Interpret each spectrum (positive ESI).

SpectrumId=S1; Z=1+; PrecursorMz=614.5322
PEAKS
97.1024 | 3%
111.1169 | 2%
161.1309 | 2%
165.1281 | 3%
167.1424 | 2%
175.1475 | 3%
179.1413 | 3%
189.1626 | 2%
193.1581 | 3%
199.1664 | 2%
207.1738 | 3%
219.1756 | 3%
220.1745 | 3%
221.2239 | 3%
245.2252 | 16% "C18H29+"
253.2511 | 2%
263.2377 | 37% "C18H31O+"
281.2468 | 100% "C18H33O2+"
299.2580 | 55% "C18H35O3+"
317.2682 | 74% "C18H37O4+"
401.3485 | 2%
561.4908 | 14%
579.4951 | 30% "C36H67O5+ (H2O + NH3 lost)"
597.5027 | 27%
614.5338 | 21% "C36H72NO6+ precursor"
Result: Composition C36H72NO6+; not identified further. (p = 0.95). Observed at 173 s.

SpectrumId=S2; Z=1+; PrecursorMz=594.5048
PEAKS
279.2305 | 7% "C18H31O2+"
293.2456 | 3%
319.2627 | 2%
391.3531 | 11%
403.3539 | 2%
405.3726 | 5% "C27H49O2+"
433.3661 | 3%
447.3382 | 4%
449.3670 | 4%
463.3794 | 2%
465.3603 | 2%
477.3933 | 3%
513.4620 | 3%
523.4468 | 13% "C36H59O2+ (H9NO3 lost)"
541.4578 | 24% "C36H61O3+ (2 H2O + NH3 lost)"
559.4694 | 100% "C36H63O4+ (H2O + NH3 lost)"
576.4644 | 3%
577.4785 | 51% "C36H65O5+ (NH3 lost)"
594.4980 | 19%
Result: Ion C36H68NO5+, likely [M+NH4]+ of C36H64O5; structure open. (p = 0.86). Observed at 178 s.

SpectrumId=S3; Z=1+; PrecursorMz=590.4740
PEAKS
59.0626 | 10%
88.1131 | 11%
95.0903 | 2%
125.0954 | 3%
171.1028 | 4%
177.1595 | 2%
219.1771 | 12%
277.2144 | 6% "C18H29O2+"
279.2307 | 10% "C18H31O2+"
283.2433 | 3%
295.2320 | 3%
310.2159 | 2%
385.2490 | 2%
385.3459 | 9% "C27H45O+"
399.3693 | 3%
401.3445 | 6%
427.3375 | 2%
429.3501 | 3%
459.3478 | 7% "C29H47O4+"
473.3531 | 3%
475.3418 | 2%
519.4150 | 8% "C36H55O2+ (H9NO3 lost)"
537.4269 | 19% "C36H57O3+ (2 H2O + NH3 lost)"
555.4390 | 63% "C36H59O4+ (H2O + NH3 lost)"
573.4031 | 3%
573.4495 | 100% "C36H61O5+ (NH3 lost)"
Result: Tentative composition C36H64NO5+. (p = 0.77). Observed at 154 s.

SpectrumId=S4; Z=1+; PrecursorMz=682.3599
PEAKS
337.0211 | 3%
394.1225 | 1%
525.1599 | 1%
525.1882 | 3% "C28H24FN7O3+•"
527.1848 | 1%
581.2371 | 18% "C31H30FN8O3+"
582.2621 | 2% "C32H33FN7O3+"
583.2433 | 4%
637.3038 | 26% "C35H38FN8O3+ (C2H7N lost)"
644.3152 | 1%
660.3013 | 1%
682.3650 | 100% "C37H45FN9O3+ precursor"
Result: Formula only (level 4): C37H44FN9O3, [M+H]+. Observed at 161 s.

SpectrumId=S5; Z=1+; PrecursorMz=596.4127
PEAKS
137.0582 | 26%
141.0207 | 3%
151.0699 | 2%
203.0712 | 2%
279.2368 | 6%
403.3545 | 93% "C27H47O2+"
427.3683 | 4%
431.3754 | 3%
468.3583 | 6%
525.3574 | 6% "C33H49O5+ (H9NO3 lost)"
536.3594 | 3%
543.3659 | 22% "C33H51O6+ (2 H2O + NH3 lost)"
543.4705 | 8%
561.4680 | 8%
561.4800 | 4%
561.4992 | 18%
578.4697 | 4%
579.3865 | 7% "C33H55O8+ (NH3 lost)"
579.4921 | 6%
596.4136 | 100% "C33H58NO8+ precursor"
Result: Ion C33H58NO8+, likely [M+NH4]+ of C33H54O8; structure open. (p = 0.94). Observed at 172 s.

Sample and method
Source: Homo sapiens
This injection: clinical group: metabolic syndrome; time: visit 3; material: plasma
Data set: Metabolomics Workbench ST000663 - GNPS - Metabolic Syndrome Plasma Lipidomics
